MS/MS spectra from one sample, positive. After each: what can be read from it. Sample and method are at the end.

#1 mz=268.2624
268.2632 ... 999 <C17H34NO+ (precursor)>
251.2357 ... 277 <C17H31O+ loss of NH3>
83.0847 ... 269 <C6H11+>
97.1006 ... 227 <C7H13+>
233.2259 ... 210 <C17H29+ loss of H2O + NH3>
95.0849 ... 116 <C7H11+>
81.0688 ... 113 <C6H9+>
114.0909 ... 112 <C6H12NO+>
100.0748 ... 104 <C5H10NO+>
135.1161 ... 95 <C10H15+>
69.0686 ... 88 <C5H9+>
97.0644 ... 87 <C6H9O+>
93.0688 ... 82 <C7H9+>
121.1004 ... 82 <C9H13+>
107.0847 ... 76 <C8H11+>
111.0796 ... 71 <C7H11O+>
109.1007 ... 71 <C8H13+>
86.0596 ... 71 <C4H8NO+>
252.2399 ... 66
149.1315 ... 61
156.1376 ... 59 <C9H18NO+>
128.1068 ... 54 <C7H14NO+>
123.1160 ... 53 <C9H15+>
79.0532 ... 51 <C6H7+>
111.1158 ... 49 <C8H15+>
142.1226 ... 42 <C8H16NO+>
83.0484 ... 41 <C5H7O+>
71.0846 ... 39 <C5H11+>
Assignment: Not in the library, but it fragments like FA 18:1 amide offset by -14.0157 = -CH2. 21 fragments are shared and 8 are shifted. Likely C17H33NO, observed as [M+H]+. Most simply one CH2 fewer (demethylated form or lower homolog), position undetermined. Treat the relationship as a lead only. Eluted at 848 s.

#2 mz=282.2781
282.2787 ... 999 <C18H36NO+ (precursor)>
265.2523 ... 205 <C18H33O+ loss of NH3>
247.2423 ... 149
83.0849 ... 128 <C6H11+>
97.1004 ... 114 <C7H13+>
95.0849 ... 80 <C7H11+>
100.0748 ... 76 <C5H10NO+>
111.1160 ... 74 <C8H15+>
114.0903 ... 71 <C6H12NO+>
81.0690 ... 58 <C6H9+>
135.1160 ... 57 <C10H15+>
107.0844 ... 53 <C8H11+>
111.0799 ... 50 <C7H11O+>
266.2550 ... 49
109.1004 ... 49 <C8H13+>
69.0686 ... 49
86.0588 ... 47 <C4H8NO+>
93.0695 ... 47 <C7H9+>
125.1315 ... 43 <C9H17+>
121.1011 ... 41 <C9H13+>
128.1059 ... 40 <C7H14NO+>
142.1225 ... 40 <C8H16NO+>
149.1310 ... 38 <C11H17+>
97.0645 ... 36 <C6H9O+>
123.1160 ... 33 <C9H15+>
248.2462 ... 32
156.1383 ... 31 <C9H18NO+>
79.0539 ... 29
Assignment: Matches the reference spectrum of FA 18:1 amide: C18H35NO, ion [M+H]+. The chain is known only by its carbons and double bonds. Class: fatty acid amide. Eluted at 886 s.

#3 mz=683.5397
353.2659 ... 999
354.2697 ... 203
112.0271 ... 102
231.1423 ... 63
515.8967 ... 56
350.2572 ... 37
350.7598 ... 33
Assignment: Composition C38H76NaO8+; not identified further. Eluted at 867 s.

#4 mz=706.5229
706.5250 ... 999 <C41H72NO8+ (precursor)>
180.0863 ... 649 <C6H14NO5+>
162.0756 ... 293 <C6H12NO4+>
222.0967 ... 276 <C8H16NO6+>
204.0869 ... 112
126.0544 ... 109 <C6H8NO2+>
191.1793 ... 106 <C14H23+>
144.0644 ... 102 <C6H10NO3+>
688.5128 ... 76 <C41H70NO7+ loss of H2O>
181.0898 ... 63
163.1483 ... 62 <C12H19+>
192.0854 ... 56
95.0844 ... 53 <C7H11+>
689.5157 ... 49
121.1010 ... 46 <C9H13+>
109.1007 ... 46 <C8H13+>
98.0598 ... 40
135.1151 ... 40
119.0854 ... 35
223.1007 ... 33
203.1797 ... 32
107.0848 ... 31 <C8H11+>
149.1327 ... 30 <C11H17+>
231.2096 ... 29
161.1321 ... 28 <C12H17+>
108.0434 ... 26
123.1174 ... 26
201.1638 ... 25
Assignment: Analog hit: Bacteriohopanetetrol carbapseudopentose ether | CC(CCC(O)C(O)C(O)COC1C(N)C(O)C(O)C1(O)CO)C1CCC2(C)C1CCC1(C)C2CCC2C3(C)CCCC(C)(C)C3CCC21C | [M+H]+ | delta -2.0157 | -H2. 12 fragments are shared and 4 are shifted. Formula C41H71NO8, [M+H]+. Probably two fewer hydrogens (one more ring or double bond); the site is not known. The link is tentative. Eluted at 859 s.

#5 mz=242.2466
242.2475 ... 999 <C15H32NO+ (precursor)>
86.0593 ... 141 <C4H8NO+>
88.0750 ... 131 <C4H10NO+>
157.1460 ... 103
100.0750 ... 74 <C5H10NO+>
102.0909 ... 67 <C5H12NO+>
227.2113 ... 59
73.0511 ... 46
114.0907 ... 37 <C6H12NO+>
74.0589 ... 29 <C3H8NO+>
128.1067 ... 27 <C7H14NO+>
84.0802 ... 27 <C5H10N+>
201.1595 ... 17
101.1064 ... 14
Assignment: Ion C15H32NO+, likely [M+H]+ of C15H31NO; structure open. Likely class: Fatty Acyls. Eluted at 815 s.

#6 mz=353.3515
353.3527 ... 999 <C22H45N2O+ (precursor)>
86.0957 ... 663 <C5H12N+>
95.0849 ... 31 <C7H11+>
336.3269 ... 28
87.0994 ... 27
103.1227 ... 23
Assignment: Ion C22H45N2O+, likely [M+H]+ of C22H44N2O; structure open. Eluted at 702 s.

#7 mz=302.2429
185.1770 ... 999
272.2457 ... 824
86.0596 ... 642 <C4H8NO+>
255.2433 ... 399
142.1225 ... 320 <C8H16NO+>
100.0754 ... 270 <C5H10NO+>
88.0750 ... 270 <C4H10NO+>
73.0514 ... 258
186.1803 ... 163
273.2491 ... 153
84.0803 ... 151 <C5H10N+>
128.1067 ... 131 <C7H14NO+>
242.2117 ... 95
229.1909 ... 92 <C12H25N2O2+ loss of C3H7NO>
256.2456 ... 92
217.1675 ... 68
101.1068 ... 66 <C5H13N2+>
156.1385 ... 65 <C9H18NO+>
87.0668 ... 65
172.1689 ... 62 <C10H22NO+>
155.1435 ... 60
184.1696 ... 49 <C11H22NO+>
86.0958 ... 47 <C5H12N+>
129.1131 ... 42
143.1262 ... 41
85.1000 ... 38
173.1537 ... 34 <C10H21O2+>
75.0548 ... 34
Assignment: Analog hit: Fragin | CCCCCCCC(=O)NCC(C(C)C)[N+]([O-])=NO | [M+H]+ | delta +28.0313 | +C2H4. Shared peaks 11, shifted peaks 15. Formula C15H31N3O3, [M+H]+. Likely change: C2H4 more (chain two carbons longer, or two methyls). Eluted at 683 s.

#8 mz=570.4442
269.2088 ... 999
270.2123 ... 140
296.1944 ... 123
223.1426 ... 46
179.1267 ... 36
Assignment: No confident match or formula. Eluted at 691 s.

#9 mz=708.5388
708.5403 ... 999 <C41H74NO8+ (precursor)>
180.0863 ... 548 <C6H14NO5+ from *OC1C(N)C(O)C(O)C1(O)CO>
162.0758 ... 255 <C6H12NO4+ from *C1C(N)C(O)C(O)C1(O)CO>
222.0969 ... 242 <C8H16NO6+ from *C(O)COC1C(N)C(O)C(O)C1(O)CO>
690.5300 ... 111 <C41H72NO7+ loss of H2O>
144.0649 ... 78 <C6H10NO3+>
126.0546 ... 75 <C6H8NO2+>
204.0862 ... 73 <C8H14NO5+>
691.5325 ... 54
191.1792 ... 46 <C14H23+>
192.0871 ... 38
672.5187 ... 35
163.1474 ... 32 <C12H19+>
181.0892 ... 31
109.1005 ... 31 <C8H13+>
123.1165 ... 31 <C9H15+>
137.1318 ... 26 <C10H17+>
95.0847 ... 25 <C7H11+>
186.0762 ... 24
252.1082 ... 22
223.0988 ... 21
98.0596 ... 21
149.1317 ... 20 <C11H17+>
163.0779 ... 19
Assignment: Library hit: Bacteriohopanetetrol carbapseudopentose ether; C41H73NO8; [M+H]+; CC(CCC(O)C(O)C(O)COC1C(N)C(O)C(O)C1(O)CO)C1CCC2(C)C1CCC1(C)C2CCC2C3(C)CCCC(C)(C)C3CCC21C. Belongs to Prenol lipids. Eluted at 886 s.

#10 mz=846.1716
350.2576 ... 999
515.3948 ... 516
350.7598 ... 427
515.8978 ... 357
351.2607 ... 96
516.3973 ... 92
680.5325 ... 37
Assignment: No confident match or formula. Eluted at 883 s.

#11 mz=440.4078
440.4086 ... 999 <C27H54NO3+ (precursor)>
283.2628 ... 539 <C18H35O2+>
102.0905 ... 259 <C5H12NO+>
340.3198 ... 227 <C21H42NO2+>
284.2670 ... 85
85.0637 ... 76 <C5H9O+>
341.3240 ... 66
81.0692 ... 47 <C6H9+>
123.1157 ... 46 <C9H15+>
84.0797 ... 39 <C5H10N+>
Assignment: Ion C27H54NO3+, likely [M+H]+ of C27H53NO3; structure open. Likely class: Fatty Acyls. Eluted at 816 s.
Possible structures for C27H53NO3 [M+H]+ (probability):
- 21% CCCCCCCCCCCCCCCC(=O)OCCN1C(C)(C)CC(O)CC1(C)C (in silico)
- 79% something else

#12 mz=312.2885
266.2838 ... 999 <C18H36N+ loss of CH2O2>
312.2894 ... 936 <C19H38NO2+ (precursor)>
267.2872 ... 185
95.0849 ... 171 <C7H11+>
81.0692 ... 114 <C6H9+>
109.1006 ... 79 <C8H13+>
83.0849 ... 71 <C6H11+>
97.1005 ... 49 <C7H13+>
69.0691 ... 35
67.0536 ... 32
Assignment: Composition C19H38NO2+; not identified further. Likely class: Carboxylic acids and derivatives. Eluted at 702 s.

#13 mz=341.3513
341.3525 ... 999 <C21H45N2O+ (precursor)>
86.0958 ... 639 <C5H12N+>
324.3264 ... 55
103.1231 ... 48 <C5H15N2+>
87.0993 ... 30
95.0845 ... 29 <C7H11+>
Assignment: Ion C21H45N2O+, likely [M+H]+ of C21H44N2O; structure open. Likely class: Fatty Acyls. Eluted at 718 s.
Possible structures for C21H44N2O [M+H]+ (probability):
- 11% N-(5-aminopentyl)hexadecanamide, CCCCCCCCCCCCCCCC(=O)NCCCCCN (in silico)
- 89% something else

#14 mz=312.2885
266.2840 ... 999 <C18H36N+ loss of CH2O2>
312.2895 ... 868 <C19H38NO2+ (precursor)>
267.2873 ... 181
95.0849 ... 163 <C7H11+>
81.0690 ... 127 <C6H9+>
109.1007 ... 83 <C8H13+>
83.0849 ... 76 <C6H11+>
97.1006 ... 49 <C7H13+>
69.0692 ... 35
67.0532 ... 32
Assignment: Composition C19H38NO2+; not identified further. Likely class: Carboxylic acids and derivatives. Eluted at 700 s.

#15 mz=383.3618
383.3629 ... 999 <C23H47N2O2+ (precursor)>
365.3518 ... 936 <C23H45N2O+ loss of H2O>
70.0641 ... 291 <C4H8N+>
336.3254 ... 267 <C22H42NO+ loss of CH5NO>
88.0748 ... 253 <C4H10NO+>
366.3549 ... 228
337.3286 ... 72
84.0438 ... 36
95.0842 ... 33
97.1008 ... 33
126.0927 ... 32
83.0860 ... 29
Assignment: Ion C23H47N2O2+, likely [M+H]+ of C23H46N2O2; structure open. Eluted at 742 s.

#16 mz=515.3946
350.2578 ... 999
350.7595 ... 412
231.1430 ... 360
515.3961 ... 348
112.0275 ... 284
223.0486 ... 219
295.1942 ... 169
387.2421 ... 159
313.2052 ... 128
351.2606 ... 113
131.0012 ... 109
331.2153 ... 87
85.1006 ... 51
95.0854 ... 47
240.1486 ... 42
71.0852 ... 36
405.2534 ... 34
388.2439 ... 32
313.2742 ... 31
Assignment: Unassigned. Eluted at 878 s.

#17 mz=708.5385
708.5402 ... 999 <C41H74NO8+ (precursor)>
180.0863 ... 518 <C6H14NO5+>
222.0969 ... 248 <C8H16NO6+>
162.0757 ... 217 <C6H12NO4+>
690.5300 ... 101 <C41H72NO7+ loss of H2O>
126.0547 ... 80 <C6H8NO2+>
144.0648 ... 65 <C6H10NO3+>
204.0866 ... 59 <C8H14NO5+>
191.1796 ... 53
691.5338 ... 51
192.0865 ... 38
95.0849 ... 38 <C7H11+>
672.5196 ... 37
163.1479 ... 33 <C12H19+>
137.1327 ... 29 <C10H17+>
123.1164 ... 28 <C9H15+>
109.1008 ... 24 <C8H13+>
181.0891 ... 24
186.0762 ... 24
98.0592 ... 22
673.5231 ... 19
252.1068 ... 19
223.0995 ... 18
121.1001 ... 17
201.1639 ... 17
149.1316 ... 16 <C11H17+>
135.1159 ... 16
Assignment: [M+H]+ of C41H73NO8. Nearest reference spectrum Bacteriohopanetetrol carbapseudopentose ether, CC(CCC(O)C(O)C(O)COC1C(N)C(O)C(O)C1(O)CO)C1CCC2(C)C1CCC1(C)C2CCC2C3(C)CCCC(C)(C)C3CCC21C; the fit is partial, so an isomer is as likely. (Prenol lipids). Eluted at 888 s.

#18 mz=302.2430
185.1771 ... 999
272.2457 ... 787
86.0595 ... 555 <C4H8NO+>
255.2426 ... 362
100.0751 ... 287 <C5H10NO+>
73.0513 ... 274
142.1221 ... 260 <C8H16NO+>
88.0749 ... 237 <C4H10NO+>
84.0804 ... 177 <C5H10N+>
273.2490 ... 132
186.1805 ... 122
128.1062 ... 121 <C7H14NO+>
87.0655 ... 81
229.1908 ... 80 <C12H25N2O2+ loss of C3H7NO>
217.1673 ... 77
156.1379 ... 75 <C9H18NO+>
256.2454 ... 65
101.1070 ... 64 <C5H13N2+>
242.2112 ... 58 <C14H28NO2+ loss of CH4N2O>
155.1420 ... 52 <C10H19O+>
172.1691 ... 49 <C10H22NO+>
184.1692 ... 42 <C11H22NO+>
86.0956 ... 41 <C5H12N+>
129.1140 ... 34
143.1261 ... 33
98.0718 ... 32
Assignment: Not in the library, but it fragments like Fragin (CCCCCCCC(=O)NCC(C(C)C)[N+]([O-])=NO) offset by +28.0313 = +C2H4. 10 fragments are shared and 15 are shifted. Ion C15H32N3O3+, neutral C15H31N3O3. Probably C2H4 more (chain two carbons longer, or two methyls); the site is not known. Eluted at 684 s.

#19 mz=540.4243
540.4252 ... 999 <C31H58NO6+ (precursor)>
283.2629 ... 938 <C18H35O2+>
340.3212 ... 894
102.0906 ... 576 <C5H12NO+>
123.1163 ... 479 <C9H15+>
341.3246 ... 193
81.0691 ... 180 <C6H9+>
284.2669 ... 173
84.0800 ... 89 <C5H10N+>
366.3367 ... 50
124.1197 ... 42
128.1063 ... 40 <C7H14NO+>
95.0852 ... 39 <C7H11+>
Assignment: Ion C31H58NO6+, likely [M+H]+ of C31H57NO6; structure open. Likely class: Fatty Acyls. Eluted at 836 s.
Possible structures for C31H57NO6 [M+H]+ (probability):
- 23% CCCCCCCCCCCCCCCC(=O)OCCN1C(C)(C)CC(OC(=O)CCC(=O)O)CC1(C)C (in silico)
- 77% something else

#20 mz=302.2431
185.1768 ... 999
272.2451 ... 902
86.0596 ... 658 <C4H8NO+>
255.2426 ... 443
73.0514 ... 346
100.0753 ... 340 <C5H10NO+>
142.1225 ... 332 <C8H16NO+>
88.0751 ... 200 <C4H10NO+>
186.1807 ... 197
84.0802 ... 155 <C5H10N+>
273.2498 ... 145
128.1067 ... 137 <C7H14NO+>
242.2105 ... 108 <C14H28NO2+ loss of CH4N2O>
156.1381 ... 105 <C9H18NO+>
87.0671 ... 80
173.1529 ... 74 <C10H21O2+>
229.1916 ... 70
172.1697 ... 66 <C10H22NO+>
86.0953 ... 61 <C5H12N+>
155.1442 ... 57
184.1687 ... 56 <C11H22NO+>
101.1072 ... 55 <C5H13N2+>
Assignment: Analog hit: Fragin | CCCCCCCC(=O)NCC(C(C)C)[N+]([O-])=NO | [M+H]+ | delta +28.0313 | +C2H4. 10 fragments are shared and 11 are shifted. Formula C15H31N3O3, [M+H]+. Suggests C2H4 more (chain two carbons longer, or two methyls). Eluted at 699 s.

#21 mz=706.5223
706.5229 ... 999 <C41H72NO8+ (precursor)>
180.0861 ... 590 <C6H14NO5+>
222.0969 ... 303 <C8H16NO6+>
162.0761 ... 216 <C6H12NO4+>
191.1787 ... 95 <C14H23+>
144.0648 ... 80 <C6H10NO3+>
688.5082 ... 80 <C41H70NO7+ loss of H2O>
126.0548 ... 79 <C6H8NO2+>
204.0853 ... 76 <C8H14NO5+>
689.5157 ... 70
95.0845 ... 63 <C7H11+>
163.1477 ... 53 <C12H19+>
192.0860 ... 47 <C7H14NO5+>
119.0844 ... 34 <C9H11+>
Assignment: Ion C41H72NO8+, likely [M+H]+ of C41H71NO8; structure open. Likely class: Prenol lipids. Eluted at 859 s.
Possible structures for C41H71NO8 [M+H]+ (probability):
- 43% Bacteriohop-6-enetetrol carbapseudopentose ether, CC(CCC(O)C(O)C(O)COC1C(N)C(O)C(O)C1(O)CO)C1CCC2(C)C1CCC1(C)C2CCC2C3(C)CCCC(C)(C)C3C=CC21C
- 5% CC(CCC(=O)C(O)C(O)COC1OC(CO)C(O)C(O)C1N)C1CCC2(C)C1CCC1(C)C2CCC2C3(C)CCCC(C)(C)C3CCC21C
- 52% something else

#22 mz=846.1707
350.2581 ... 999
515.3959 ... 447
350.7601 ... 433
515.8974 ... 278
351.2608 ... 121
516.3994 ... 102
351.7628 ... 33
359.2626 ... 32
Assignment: Unassigned. Eluted at 881 s.

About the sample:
Sample origin: Burkholderia
Mass spectrometer: impact
Preparation in this study: Cultures grown in LB for 24 or 48 h, extracted with ethyl acetate or solid-phase extraction, resuspended in solvent; LC-MS/MS on a Bruker impact QTOF.
Extract: ethyl acetate
Medium: LB
Strain: Burkholderia cenocepacia K56-2
Time: 48 h
Title: Burkholderia trimethoprim LB
